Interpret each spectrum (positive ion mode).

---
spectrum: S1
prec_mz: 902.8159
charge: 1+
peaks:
- [601.5186, 23.8, "C39H69O4+"]
- [602.5514, 17.5, "C39H72NO3+"]
- [603.5358, 100.0, "C39H71O4+"]
- [605.6134, 9.7]
- [629.3977, 5.6]
- [631.4977, 2.9]
- [829.8165, 3.1]
- [868.0148, 5.8]
- [885.2281, 10.1]
- [885.8532, 38.8]
ID: Ion C57H108NO6+, likely [M+NH4]+ of C57H104O6; structure open. Class: Glycerolipids. Retention time: 0.7 min.

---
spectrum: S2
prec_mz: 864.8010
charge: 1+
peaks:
- [533.2556, 6.6]
- [551.6014, 3.7]
- [563.2136, 7.3]
- [564.9441, 8.4]
- [565.5665, 50.0]
- [577.5162, 90.9, "C37H69O4+"]
- [591.5316, 100.0, "C38H71O4+"]
- [605.1390, 5.6]
- [605.7246, 10.3]
- [847.6471, 2.3]
ID: Ion formula probably C54H106NO6+. Retention time: 26.7 min.

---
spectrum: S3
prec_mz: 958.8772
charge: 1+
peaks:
- [369.0173, 5.1]
- [398.4316, 5.6]
- [559.3495, 8.7]
- [603.3155, 44.9]
- [626.8314, 3.1]
- [629.2849, 10.2]
- [631.6357, 75.6, "C43H83O2+"]
- [657.3809, 10.3]
- [659.5942, 100.0, "C43H79O4+"]
- [673.8291, 5.4]
- [701.7789, 2.3]
- [941.8512, 35.8, "C61H113O6+ (NH3 lost)"]
ID: Ion formula probably C61H116NO6+. Retention time: 28.0 min.

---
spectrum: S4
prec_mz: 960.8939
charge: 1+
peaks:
- [577.4106, 3.2]
- [603.5084, 24.1]
- [604.1907, 8.7]
- [605.4609, 13.3]
- [631.5695, 39.1, "C41H75O4+"]
- [633.6557, 10.3, "C43H85O2+"]
- [634.4545, 2.1]
- [650.6866, 3.9]
- [659.6747, 18.3, "C45H87O2+"]
- [660.7023, 13.2, "C45H90NO+"]
- [661.6185, 100.0, "C43H81O4+"]
- [687.6386, 6.3]
- [925.6028, 4.6]
- [943.6867, 28.1]
ID: Ion formula probably C61H118NO6+. Retention time: 30.7 min.

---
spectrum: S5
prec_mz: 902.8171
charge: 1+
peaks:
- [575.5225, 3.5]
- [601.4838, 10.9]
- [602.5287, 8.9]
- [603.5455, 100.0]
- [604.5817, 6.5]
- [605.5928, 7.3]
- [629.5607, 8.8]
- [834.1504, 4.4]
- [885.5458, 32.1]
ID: Composition C57H108NO6+; not identified further. Class: Glycerolipids. Retention time: 31.8 min.

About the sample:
Source: Mus musculus
Mass spectrometer: LTQ-FT Thermo Scientific
Run details: material: hepatocyte lipid droplets; treatment: fed high-fat diet; genotype: wild type; method: phospholipid positive mode LC-MS, FT-ICR
Dataset: MetaboLights MTBLS26 - GNPS Lipidomic analysis of lipid droplets from murine hepatocytes reveals distinct signatures for nutritional stress.
Keywords: murine
MassIVE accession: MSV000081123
